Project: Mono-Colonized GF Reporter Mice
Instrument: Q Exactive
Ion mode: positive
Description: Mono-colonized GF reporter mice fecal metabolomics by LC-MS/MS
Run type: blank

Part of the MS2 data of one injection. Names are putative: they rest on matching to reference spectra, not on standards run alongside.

{"SpectrumId": "F1", "PrecursorMz": 299.3059, "Z": "1+", "RtS": 295, "masses": [57.0699, 69.0697, 81.0695, 83.0851, 95.0850, 97.1007, 109.1013, 121.1014, 123.1170, 135.1171, 263.2005, 282.2792, 283.2826, 299.3054], "heights": [610, 549, 714, 619, 1013, 449, 970, 457, 510, 476, 501, 10000, 2284, 594], "label": ["C4H9+", "C5H9+", "C6H9+", "C6H11+", "C7H11+", "C7H13+", "C8H13+ (loss of C10H26N2O)", "", "C9H15+ (loss of C9H24N2O)", "C10H15+ (loss of C8H24N2O)", "", "C18H36NO+ (loss of NH3)", "", "precursor"]}
-> Likely formula C18H38N2O ([M+H]+, ion C18H39N2O+). Likely class: Fatty Acyls.

{"SpectrumId": "F2", "PrecursorMz": 311.2217, "Z": "1+", "RtS": 296, "masses": [57.0704, 69.0702, 71.0859, 81.0701, 83.0857, 93.0700, 95.0492, 95.0856, 109.1014, 123.0808, 133.1016, 137.0966, 155.1069, 293.2113], "heights": [3774, 3779, 3796, 4685, 3223, 4065, 3369, 10000, 6636, 3496, 3357, 4265, 5996, 9463], "label": ["C4H9+", "C5H9+", "C5H11+", "C6H9+", "C6H11+", "C7H9+", "C6H7O+", "C7H11+", "C8H13+", "C8H11O+ (loss of C10H20O3)", "", "C9H13O+ (loss of C9H18O3)", "C9H15O2+ (loss of C9H16O2)", "C18H29O3+ (loss of H2O)"]}
-> Level 3: related to the [M+H-H2O]+ ion of 8-hydroxy-8-(3-octyloxiran-2-yl)octanoic acid, CCCCCCCCC1OC1C(O)CCCCCCC(=O)O, with +O -H2 (+13.9793 Da). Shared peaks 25, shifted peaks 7. That gives C18H31O4+. The formula is firmer than the structure.

{"SpectrumId": "F3", "PrecursorMz": 426.3429, "Z": "1+", "RtS": 297, "masses": [71.0859, 89.0598, 90.0632, 123.0807, 133.0863, 134.0895, 177.1124, 195.1233, 196.1268, 239.1490, 283.1753, 284.1785], "heights": [324, 10000, 495, 337, 5151, 324, 1421, 970, 343, 325, 3357, 536], "label": ["", "C4H9O2+", "", "", "C6H13O3+", "", "C8H17O4+", "C8H19O5+", "", "", "C12H27O7+ (loss of C9H21N)", ""]}
-> Likely formula C21H44O7 ([M+NH4]+, ion C21H48NO7+).
Structure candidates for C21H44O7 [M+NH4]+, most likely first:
- CCCCCCC(CC)OCCOCCOCCOCCOCCOCCO (7%)
- CCCCCCCC(C)OCCOCCOCCOCCOCCOCCO (in silico) (6%)
- CCCCCCCCCOCCOCCOCCOCCOCCOCCO (5%)
- CCCCC(CCCC)OCCOCCOCCOCCOCCOCCO (in silico) (4%)
- CCCCCC(CCC)OCCOCCOCCOCCOCCOCCO (3%)
- none of these (75%)

{"SpectrumId": "F4", "PrecursorMz": 382.3168, "Z": "1+", "RtS": 297, "masses": [57.0704, 71.0859, 89.0598, 95.0856, 109.1014, 121.1016, 133.0863, 134.0897, 151.0968, 177.1123, 195.1232, 239.1490, 240.1526, 329.2479], "heights": [573, 692, 10000, 825, 450, 471, 6606, 467, 1246, 764, 516, 6226, 782, 521], "label": ["C4H9+", "C5H11+", "C4H9O2+", "C7H11+", "C8H13+", "", "C6H13O3+", "", "C6H15O4+", "C8H17O4+", "C8H19O5+ (loss of C11H25NO)", "C10H23O6+ (loss of C9H21N)", "", ""]}
-> Likely formula C19H40O6 ([M+NH4]+, ion C19H44NO6+). Likely class: Organooxygen compounds.
Structure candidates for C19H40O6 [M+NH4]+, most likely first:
- CCCCCCCC(C)OCCOCCOCCOCCOCCO (18%)
- 3,6,9,12,15-Pentaoxatetracosan-1-ol, CCCCCCCCCOCCOCCOCCOCCOCCO (6%)
- CCCCCCC(CC)OCCOCCOCCOCCOCCO (5%)
- none of these (71%)

{"SpectrumId": "F5", "PrecursorMz": 233.1903, "Z": "1+", "RtS": 297, "masses": [55.0548, 57.0704, 59.0497, 71.0859, 83.0857, 85.1013, 89.0598, 95.0858, 97.1012, 107.0704, 119.0858, 215.1433, 217.1589, 233.1902], "heights": [200, 2360, 435, 2717, 189, 1174, 2629, 250, 182, 1554, 248, 413, 1078, 10000], "label": ["C4H7+ (loss of C12H18O)", "C4H9+ (loss of C12H16O)", "C3H7O+ (loss of C13H18)", "C5H11+ (loss of C11H14O)", "C6H11+ (loss of C10H14O)", "C6H13+ (loss of C10H12O)", "", "C7H11+ (loss of C9H14O)", "C7H13+ (loss of C9H12O)", "", "C9H11+ (loss of C7H14O)", "", "C15H21O+ (loss of CH4)", "precursor"]}
-> Composition C16H25O+; not identified further.

{"SpectrumId": "F6", "PrecursorMz": 239.1281, "Z": "1+", "RtS": 298, "masses": [57.0704, 81.0701, 83.0857, 85.0649, 95.0856, 109.1014, 123.0807, 137.0602, 165.0549, 193.1229, 194.1262, 221.1174, 222.1208, 239.1279], "heights": [2556, 1404, 1426, 1237, 2136, 1638, 1431, 2441, 1558, 10000, 1658, 9150, 1798, 1460], "label": ["C4H9+ (loss of C9H10O4)", "C6H9+ (loss of C7H10O4)", "C6H11+ (loss of C7H8O4)", "C5H9O+ (loss of C8H10O3)", "C7H11+ (loss of C6H8O4)", "C8H13+ (loss of C5H6O4)", "C8H11O+ (loss of C5H8O3)", "C8H9O2+ (loss of C5H10O2)", "C9H9O3+ (loss of C4H10O)", "C12H17O2+ (loss of CH2O2)", "", "C13H17O3+ (loss of H2O)", "", "precursor"]}
-> Composition C13H19O4+; not identified further.

{"SpectrumId": "F7", "PrecursorMz": 265.1800, "Z": "1+", "RtS": 298, "masses": [57.0704, 69.0703, 71.0859, 81.0701, 85.0650, 95.0856, 105.0337, 109.1014, 121.1015, 149.0236, 149.0600, 181.1226, 249.1853, 265.1797], "heights": [5703, 1061, 1377, 1508, 2542, 2283, 2441, 1803, 1195, 5474, 10000, 2078, 964, 1273], "label": ["C4H9+", "C5H9+ (loss of C11H16O3)", "C5H11+ (loss of C11H14O3)", "C6H9+ (loss of C10H16O3)", "C5H9O+ (loss of C11H16O2)", "C7H11+ (loss of C9H14O3)", "C7H5O+ (loss of C9H20O2)", "C8H13+ (loss of C8H12O3)", "", "", "C9H9O2+ (loss of C7H16O)", "C11H17O2+ (loss of C5H8O)", "", "precursor"]}
-> Composition C16H25O3+; not identified further.

{"SpectrumId": "F8", "PrecursorMz": 300.2532, "Z": "1+", "RtS": 298, "masses": [57.0704, 67.0546, 69.0702, 81.0701, 83.0857, 85.0649, 95.0856, 109.1014, 113.0599, 123.1171, 131.0706, 149.1327, 265.2165, 282.2792], "heights": [4204, 8853, 4507, 6670, 4861, 5610, 10000, 7769, 6929, 4187, 4287, 3013, 3743, 4941], "label": ["C4H9+", "C5H7+", "C5H9+", "C6H9+", "C6H11+", "C5H9O+", "C7H11+", "C8H13+ (loss of C9H21NO3)", "C6H9O2+ (loss of C11H25NO)", "C9H15+ (loss of C8H19NO3)", "C6H11O3+ (loss of C11H23N)", "C11H17+ (loss of C6H17NO3)", "C17H29O2+ (loss of H2O + NH3)", ""]}
-> Likely formula C17H30O3 ([M+NH4]+, ion C17H34NO3+).

{"SpectrumId": "F9", "PrecursorMz": 309.2424, "Z": "1+", "RtS": 299, "masses": [57.0704, 67.0546, 69.0702, 71.0858, 81.0701, 95.0856, 107.0857, 109.1015, 123.0806, 133.1015, 149.0236, 155.1068, 293.2113, 309.2411], "heights": [7114, 4753, 5469, 8516, 8809, 10000, 5049, 6982, 4978, 4629, 9058, 4753, 8564, 7734], "label": ["C4H9+", "C5H7+", "C5H9+", "C5H11+", "C6H9+", "C7H11+", "C8H11+", "C8H13+", "C8H11O+ (loss of C11H22O2)", "C10H13+ (loss of C9H20O3)", "", "C9H15O2+ (loss of C10H18O)", "C18H29O3+ (loss of CH4)", "precursor"]}
-> Composition C19H33O3+; not identified further.

{"SpectrumId": "F10", "PrecursorMz": 250.2379, "Z": "1+", "RtS": 301, "masses": [57.0704, 71.0859, 85.1013, 89.0598, 90.0631, 95.0856, 107.0704, 108.0738, 109.1013, 149.0235, 233.1538, 233.1913, 233.2112, 234.2148], "heights": [3311, 5513, 3320, 9043, 464, 344, 10000, 530, 373, 1003, 364, 336, 2051, 406], "label": ["C4H9+ (loss of C9H23NO3)", "C5H11+ (loss of C8H21NO3)", "C6H13+ (loss of C7H19NO3)", "", "", "", "C4H11O3+ (loss of C9H21N)", "", "", "", "", "", "C13H29O3+ (loss of NH3)", ""]}
-> Likely formula C13H28O3 ([M+NH4]+, ion C13H32NO3+). Likely class: Organooxygen compounds.
Structure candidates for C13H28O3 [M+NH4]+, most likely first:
- 2-(2-nonoxyethoxy)ethanol, CCCCCCCCCOCCOCCO (41%)
- 2-[2-(7-methyloctoxy)ethoxy]ethanol, CC(C)CCCCCCOCCOCCO (9%)
- 2-[2-(6-methyloctoxy)ethoxy]ethanol, CCC(C)CCCCCOCCOCCO (4%)
- none of these (46%)

{"SpectrumId": "F11", "PrecursorMz": 227.2007, "Z": "1+", "RtS": 301, "masses": [55.0547, 57.0704, 67.0546, 69.0702, 81.0701, 83.0857, 90.9767, 95.0856, 97.1013, 109.1014, 121.1014, 135.1172, 191.1798, 227.2006], "heights": [3066, 3279, 2832, 4297, 6792, 4585, 4951, 10000, 2817, 7974, 2888, 2947, 2493, 5557], "label": ["C4H7+ (loss of C10H20O2)", "C4H9+ (loss of C10H18O2)", "C5H7+ (loss of C9H20O2)", "C5H9+ (loss of C9H18O2)", "C6H9+ (loss of C8H18O2)", "C6H11+ (loss of C8H16O2)", "", "C7H11+ (loss of C7H16O2)", "C7H13+ (loss of C7H14O2)", "C8H13+ (loss of C6H14O2)", "", "", "C14H23+ (loss of 2 H2O)", "precursor"]}
-> Likely formula C14H26O2 ([M+H]+, ion C14H27O2+).

{"SpectrumId": "F12", "PrecursorMz": 299.2200, "Z": "1+", "RtS": 302, "masses": [57.0704, 67.0546, 69.0702, 81.0701, 83.0857, 95.0856, 97.1013, 99.0918, 109.1014, 121.1015, 123.1171, 265.2164, 282.2791, 299.2195], "heights": [1973, 1203, 1833, 2559, 2041, 2866, 1436, 1509, 3135, 1246, 1328, 2269, 1207, 10000], "label": ["C4H9+", "C5H7+", "C5H9+", "C6H9+", "C6H11+", "C7H11+", "C7H13+", "", "C8H13+ (loss of C7H19NaO4)", "", "C9H15+ (loss of C6H17NaO4)", "", "", "precursor"]}
-> Likely formula C15H32O4 ([M+Na]+, ion C15H32NaO4+). Likely class: Organooxygen compounds. Another ion of the same compound would help confirm this.

{"SpectrumId": "F13", "PrecursorMz": 294.2641, "Z": "1+", "RtS": 302, "masses": [57.0704, 71.0858, 85.1013, 89.0598, 90.0631, 107.0704, 133.0862, 151.0967, 152.0999, 277.2374, 278.2408], "heights": [1829, 3474, 2081, 10000, 450, 449, 2522, 5732, 444, 1862, 371], "label": ["C4H9+", "C5H11+", "C6H13+", "", "", "C4H11O3+ (loss of C11H25NO)", "", "C6H15O4+ (loss of C9H21N)", "", "C15H33O4+ (loss of NH3)", ""]}
-> Likely formula C15H32O4 ([M+NH4]+, ion C15H36NO4+). Likely class: Organooxygen compounds.
Structure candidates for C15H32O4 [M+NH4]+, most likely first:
- 2-[2-(2-nonoxyethoxy)ethoxy]ethanol, CCCCCCCCCOCCOCCOCCO (49%)
- 2-[2-[2-(7-methyloctoxy)ethoxy]ethoxy]ethanol, CC(C)CCCCCCOCCOCCOCCO (4%)
- 2-[2-[2-(6-methyloctoxy)ethoxy]ethoxy]ethanol, CCC(C)CCCCCOCCOCCOCCO (4%)
- none of these (43%)

{"SpectrumId": "F14", "PrecursorMz": 284.2219, "Z": "1+", "RtS": 303, "masses": [57.0704, 67.0546, 69.0702, 81.0701, 85.0649, 95.0856, 109.0650, 109.1013, 125.0600, 149.0599, 173.0634, 211.1332, 251.2006, 267.1956], "heights": [5586, 2654, 1588, 2595, 1907, 3064, 3308, 1984, 10000, 7637, 1788, 6040, 2061, 2920], "label": ["C4H9+", "C5H7+", "C5H9+", "C6H9+", "C5H9O+ (loss of C11H21NO2)", "C7H11+ (loss of C9H19NO3)", "C7H9O+ (loss of C9H21NO2)", "C8H13+ (loss of C8H17NO3)", "C7H9O2+ (loss of C9H21NO)", "C9H9O2+ (loss of C7H21NO)", "", "C12H19O3+ (loss of C4H11N)", "", "C16H27O3+ (loss of NH3)"]}
-> Composition C16H30NO3+; not identified further.

{"SpectrumId": "F15", "PrecursorMz": 422.3475, "Z": "1+", "RtS": 304, "masses": [69.0702, 81.0701, 83.0857, 89.0598, 95.0856, 99.0806, 107.0704, 109.1013, 133.0863, 151.0966, 177.1124, 195.1232, 196.1265, 211.2058], "heights": [693, 500, 476, 6230, 525, 824, 698, 502, 3157, 806, 609, 10000, 805, 602], "label": ["C5H9+", "C6H9+", "C6H11+", "", "C7H11+", "C6H11O+", "C4H11O3+", "C8H13+", "", "C6H15O4+", "", "C8H19O5+", "", "C14H27O+"]}
-> Likely formula C22H44O6 ([M+NH4]+, ion C22H48NO6+).

{"SpectrumId": "F16", "PrecursorMz": 466.3741, "Z": "1+", "RtS": 304, "masses": [69.0702, 83.0857, 89.0598, 95.0856, 97.1013, 109.1014, 127.1121, 133.0863, 151.0966, 177.1125, 195.1234, 211.2059, 239.1490, 240.1521], "heights": [765, 865, 9756, 853, 660, 679, 737, 7124, 632, 794, 732, 1122, 10000, 612], "label": ["C5H9+", "C6H11+", "", "C7H11+", "C7H13+", "C8H13+", "C8H15O+", "", "C6H15O4+", "", "C8H19O5+", "C14H27O+", "C10H23O6+", ""]}
-> Likely formula C24H48O7 ([M+NH4]+, ion C24H52NO7+).

{"SpectrumId": "F17", "PrecursorMz": 305.2324, "Z": "1+", "RtS": 305, "masses": [57.0704, 67.0546, 69.0703, 71.0858, 81.0701, 83.0857, 85.0649, 95.0856, 109.1014, 119.0858, 123.1172, 199.1698, 200.1732, 289.2158], "heights": [817, 391, 645, 776, 837, 458, 405, 978, 607, 378, 398, 10000, 1669, 416], "label": ["C4H9+", "", "C5H9+", "C5H11+", "C6H9+", "C6H11+", "C5H9O+", "C7H11+", "C8H13+ (loss of C8H20O5)", "", "", "C12H23O2+ (loss of C4H10O3)", "", ""]}
-> Likely formula C16H32O5 ([M+H]+, ion C16H33O5+).
Structure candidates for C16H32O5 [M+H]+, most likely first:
- 2-[2-(2-hydroxyethoxy)ethoxy]ethyl decanoate, CCCCCCCCCC(=O)OCCOCCOCCO (45%)
- none of these (55%)

{"SpectrumId": "F18", "PrecursorMz": 339.2509, "Z": "1+", "RtS": 305, "masses": [57.0704, 69.0702, 71.0858, 81.0701, 85.1013, 89.0598, 90.0631, 95.0856, 109.1014, 133.0862, 195.1232, 321.2634, 322.2666, 339.2507], "heights": [542, 186, 968, 198, 597, 2793, 268, 280, 198, 970, 810, 628, 338, 10000], "label": ["C4H9+", "C5H9+", "C5H11+", "C6H9+", "C6H13+", "", "", "C7H11+", "C8H13+", "", "", "", "", "precursor"]}
-> Likely formula C18H36O4 ([M+Na]+, ion C18H36NaO4+).

{"SpectrumId": "F19", "PrecursorMz": 361.2331, "Z": "1+", "RtS": 305, "masses": [57.0704, 69.0702, 71.0858, 81.0700, 83.0857, 89.0598, 95.0159, 95.0856, 97.1013, 109.1014, 111.1170, 151.0966, 327.2531, 361.2328], "heights": [793, 886, 382, 776, 856, 1940, 573, 710, 976, 726, 504, 2367, 462, 10000], "label": ["C4H9+", "C5H9+", "C5H11+", "C6H9+", "C6H11+", "C4H9O2+", "", "C7H11+", "C7H13+", "C8H13+", "C8H15+", "C6H15O4+", "", "precursor"]}
-> C17H33N2O6+ fits the precursor and fragments; [M+H]+ of C17H32N2O6. Structure not assigned.

{"SpectrumId": "F20", "PrecursorMz": 253.1799, "Z": "1+", "RtS": 306, "masses": [57.0704, 69.0702, 71.0859, 81.0701, 85.0650, 85.1013, 95.0856, 99.0805, 109.1014, 113.0962, 123.1171, 137.0965, 151.1120, 253.1801], "heights": [10000, 1451, 3005, 2551, 2397, 1768, 3047, 1576, 2174, 1514, 2507, 1469, 2252, 2830], "label": ["C4H9+ (loss of C11H16O3)", "C5H9+ (loss of C10H16O3)", "C5H11+ (loss of C10H14O3)", "C6H9+ (loss of C9H16O3)", "C5H9O+ (loss of C10H16O2)", "C6H13+ (loss of C9H12O3)", "C7H11+ (loss of C8H14O3)", "C6H11O+ (loss of C9H14O2)", "C8H13+ (loss of C7H12O3)", "C7H13O+ (loss of C8H12O2)", "C9H15+ (loss of C6H10O3)", "C9H13O+ (loss of C6H12O2)", "C10H15O+ (loss of C5H10O2)", "precursor"]}
-> Composition C15H25O3+; not identified further.

{"SpectrumId": "F21", "PrecursorMz": 334.2954, "Z": "1+", "RtS": 306, "masses": [57.0704, 69.0702, 71.0858, 81.0701, 83.0857, 89.0598, 95.0856, 97.1013, 109.1014, 123.1171, 211.2060, 245.2265, 281.2477, 299.2582], "heights": [7578, 9248, 6250, 9878, 9878, 4946, 10000, 8828, 7148, 4866, 5405, 4734, 5176, 5249], "label": ["C4H9+", "C5H9+", "C5H11+", "C6H9+", "C6H11+", "", "C7H11+", "C7H13+", "C8H13+", "", "", "C18H29+ (loss of H11NO4)", "C18H33O2+ (loss of 2 H2O + NH3)", "C18H35O3+ (loss of H2O + NH3)"]}
-> C18H36O4, [M+NH4]+: 9,10-Dihydroxystearic acid or an isomer (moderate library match). CCCCCCCCC(O)C(O)CCCCCCCC(=O)O Shorthand FA 18:0;O2. Chain, branch and double-bond positions are not determined.

{"SpectrumId": "F22", "PrecursorMz": 295.2268, "Z": "1+", "RtS": 307, "masses": [57.0703, 67.0546, 69.0702, 71.0858, 81.0700, 89.0598, 95.0856, 109.1014, 135.1171, 151.0967, 165.0184, 277.2163, 279.2318, 295.2261], "heights": [8408, 4875, 5210, 5962, 7241, 7046, 7827, 6055, 4316, 4292, 7510, 6724, 4224, 10000], "label": ["C4H9+", "C5H7+", "C5H9+", "C5H11+", "C6H9+", "", "C7H11+", "C8H13+ (loss of C10H18O3)", "C10H15+ (loss of C8H16O3)", "", "", "C18H29O2+ (loss of H2O)", "", "precursor"]}
-> Composition C18H31O3+; not identified further.

{"SpectrumId": "F23", "PrecursorMz": 264.2534, "Z": "1+", "RtS": 308, "masses": [57.0704, 71.0859, 81.0701, 83.0858, 85.0650, 85.1013, 89.0598, 93.0699, 95.0855, 107.0704, 107.0857, 109.1014, 121.1015, 247.2268], "heights": [9209, 10000, 1153, 770, 1484, 9204, 3352, 702, 1180, 5571, 874, 1194, 726, 1676], "label": ["C4H9+", "C5H11+ (loss of C9H23NO3)", "C6H9+ (loss of C8H25NO3)", "C6H11+ (loss of C8H23NO3)", "C5H9O+ (loss of C9H25NO2)", "C6H13+ (loss of C8H21NO3)", "", "C7H9+ (loss of C7H25NO3)", "C7H11+ (loss of C7H23NO3)", "C4H11O3+ (loss of C10H23N)", "C8H11+ (loss of C6H23NO3)", "C8H13+ (loss of C6H21NO3)", "", "C14H31O3+ (loss of NH3)"]}
-> Likely formula C14H30O3 ([M+NH4]+, ion C14H34NO3+).
Structure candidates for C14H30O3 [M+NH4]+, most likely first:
- 2-(2-decoxyethoxy)ethanol, CCCCCCCCCCOCCOCCO (24%)
- 2-[2-(8-methylnonoxy)ethoxy]ethanol, CC(C)CCCCCCCOCCOCCO (8%)
- 2-[2-(7-methylnonoxy)ethoxy]ethanol, CCC(C)CCCCCCOCCOCCO (4%)
- none of these (64%)

{"SpectrumId": "F24", "PrecursorMz": 358.2957, "Z": "1+", "RtS": 308, "masses": [57.0704, 69.0702, 81.0700, 83.0857, 95.0159, 95.0856, 107.0857, 109.1013, 121.1014, 123.0807, 123.1170, 211.0742, 305.2474, 341.2510], "heights": [4912, 4895, 7222, 4592, 5923, 10000, 4314, 6597, 4114, 4526, 4421, 5571, 4241, 5957], "label": ["C4H9+", "C5H9+", "C6H9+", "C6H11+", "", "C7H11+", "C8H11+", "C8H13+", "", "C8H11O+", "C9H15+", "", "C20H33O2+ (loss of 2 H2O + NH3)", ""]}
-> Likely formula C20H36O4 ([M+NH4]+, ion C20H40NO4+).

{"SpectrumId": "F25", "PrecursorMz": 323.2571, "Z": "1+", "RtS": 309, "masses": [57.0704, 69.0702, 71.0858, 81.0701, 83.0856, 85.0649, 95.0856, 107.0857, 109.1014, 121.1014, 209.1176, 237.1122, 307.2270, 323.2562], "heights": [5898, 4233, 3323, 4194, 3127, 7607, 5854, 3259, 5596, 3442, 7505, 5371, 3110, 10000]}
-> Not annotated.

{"SpectrumId": "F26", "PrecursorMz": 393.3212, "Z": "1+", "RtS": 309, "masses": [57.0704, 69.0702, 83.0857, 89.0598, 95.0856, 97.1013, 109.1014, 111.1170, 123.0808, 133.0862, 149.0236, 150.0266, 151.0968, 195.1232], "heights": [2238, 3237, 1857, 10000, 1436, 2076, 1788, 1637, 1638, 4448, 2773, 1364, 1803, 7168], "label": ["C4H9+", "C5H9+", "C6H11+", "", "C7H11+", "C7H13+", "C8H13+", "C8H15+", "C8H11O+", "", "", "", "C6H15O4+", "C8H19O5+ (loss of C13H26O)"]}
-> Likely formula C21H44O6 ([M+H]+, ion C21H45O6+).

{"SpectrumId": "F27", "PrecursorMz": 211.1696, "Z": "1+", "RtS": 310, "masses": [55.0548, 57.0704, 69.0702, 71.0858, 81.0701, 83.0857, 85.0649, 95.0856, 99.0441, 109.1014, 123.1171, 127.0757, 129.1026, 211.1696], "heights": [3777, 3823, 3171, 2001, 3679, 10000, 2075, 4851, 1702, 4209, 2322, 2499, 2163, 5435], "label": ["C4H7+ (loss of C9H16O2)", "C4H9+ (loss of C9H14O2)", "C5H9+ (loss of C8H14O2)", "C5H11+ (loss of C8H12O2)", "C6H9+ (loss of C7H14O2)", "C6H11+ (loss of C7H12O2)", "C5H9O+ (loss of C8H14O)", "C7H11+ (loss of C6H12O2)", "C5H7O2+ (loss of C8H16)", "C8H13+ (loss of C5H10O2)", "C9H15+ (loss of C4H8O2)", "C7H11O2+ (loss of C6H12)", "", "precursor"]}
-> Level 4: C13H23O2+.

{"SpectrumId": "F28", "PrecursorMz": 330.2638, "Z": "1+", "RtS": 310, "masses": [57.0704, 71.0859, 81.0701, 83.0857, 95.0856, 109.1014, 121.1014, 123.1171, 149.0599, 175.0968, 277.2163, 279.2320, 295.2269, 296.2302], "heights": [1570, 1493, 2428, 2422, 2859, 3223, 1548, 1599, 1643, 1624, 3042, 2549, 10000, 2253], "label": ["C4H9+", "C5H11+", "C6H9+", "C6H11+", "C7H11+", "C8H13+", "", "C9H15+", "C9H9O2+ (loss of C9H27NO2)", "C8H15O4+ (loss of C10H21N)", "C18H29O2+ (loss of 2 H2O + NH3)", "", "C18H31O3+ (loss of H2O + NH3)", ""]}
-> Composition C18H36NO4+; not identified further.

{"SpectrumId": "F29", "PrecursorMz": 251.2006, "Z": "1+", "RtS": 310, "masses": [57.0704, 71.0858, 81.0701, 85.0649, 95.0855, 107.0856, 109.1013, 123.1170, 137.0965, 149.0235, 151.1119, 195.1150, 223.1458, 251.2004], "heights": [10000, 2484, 3638, 2925, 4612, 2100, 3430, 3335, 2312, 4250, 3228, 8315, 2047, 4189], "label": ["C4H9+ (loss of C12H18O2)", "C5H11+ (loss of C11H16O2)", "C6H9+ (loss of C10H18O2)", "C5H9O+ (loss of C11H18O)", "C7H11+ (loss of C9H16O2)", "C8H11+ (loss of C8H16O2)", "C8H13+ (loss of C8H14O2)", "C9H15+ (loss of C7H12O2)", "C9H13O+ (loss of C7H14O)", "", "C10H15O+ (loss of C6H12O)", "", "", "precursor"]}
-> Composition C16H27O2+; not identified further.

{"SpectrumId": "F30", "PrecursorMz": 363.3106, "Z": "1+", "RtS": 310, "masses": [55.0547, 57.0704, 69.0702, 71.0858, 81.0701, 83.0857, 89.0598, 95.0856, 97.1013, 109.1014, 111.1170, 133.0862, 151.0967, 197.1906], "heights": [1345, 3083, 3721, 1398, 1420, 4133, 8491, 1632, 4082, 1708, 2253, 2805, 10000, 3223], "label": ["C4H7+", "C4H9+", "C5H9+", "C5H11+", "C6H9+", "C6H11+", "", "C7H11+", "C7H13+", "C8H13+", "C8H15+", "", "C6H15O4+", "C13H25O+ (loss of C7H18O4)"]}
-> Likely formula C20H42O5 ([M+H]+, ion C20H43O5+).

{"SpectrumId": "F31", "PrecursorMz": 349.2949, "Z": "1+", "RtS": 312, "masses": [55.0547, 57.0704, 69.0702, 81.0700, 83.0857, 85.1013, 89.0598, 95.0856, 97.1013, 107.0857, 111.1170, 133.0862, 151.0967, 332.2949], "heights": [1766, 3723, 3938, 1984, 3152, 1425, 8618, 2070, 3867, 1582, 2966, 2786, 10000, 1340], "label": ["C4H7+", "C4H9+", "C5H9+", "C6H9+", "C6H11+", "C6H13+", "", "C7H11+", "C7H13+", "C8H11+", "C8H15+", "", "C6H15O4+ (loss of C13H26O)", ""]}
-> Likely formula C19H40O5 ([M+H]+, ion C19H41O5+).

{"SpectrumId": "F32", "PrecursorMz": 510.4000, "Z": "1+", "RtS": 313, "masses": [57.0704, 69.0702, 71.0859, 81.0702, 83.0857, 89.0598, 95.0855, 109.1014, 123.1171, 133.0863, 211.2059, 212.2093, 283.1750, 313.2737], "heights": [2407, 1516, 1392, 2598, 2357, 7559, 3235, 3342, 1675, 3672, 10000, 1862, 2817, 4739], "label": ["C4H9+", "C5H9+", "C5H11+", "C6H9+", "C6H11+", "C4H9O2+", "C7H11+", "C8H13+", "C9H15+", "C6H13O3+", "C14H27O+", "", "C12H27O7+", ""]}
-> Composition C26H56NO8+; not identified further. Another ion of the same compound would help confirm this.

{"SpectrumId": "F33", "PrecursorMz": 528.4120, "Z": "1+", "RtS": 315, "masses": [87.0441, 89.0598, 90.0631, 133.0863, 134.0894, 177.1124, 371.2280], "heights": [409, 10000, 534, 5835, 460, 1453, 1109], "label": ["C4H7O2+", "C4H9O2+", "", "C6H13O3+", "", "C8H17O4+", "C16H35O9+ (loss of C10H23N)"]}
-> Likely formula C26H54O9 ([M+NH4]+, ion C26H58NO9+).
Structure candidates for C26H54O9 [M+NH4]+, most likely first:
- CCCCCCCCCCC(O)COCCOCCOCCOCCOCCOCCOCCO (15%)
- OCCCCCCCCCCCCOCCOCCOCCOCCOCCOCCOCCO (in silico) (5%)
- CCCCCCCCCCCC(O)OCCOCCOCCOCCOCCOCCOCCO (in silico) (3%)
- none of these (77%)
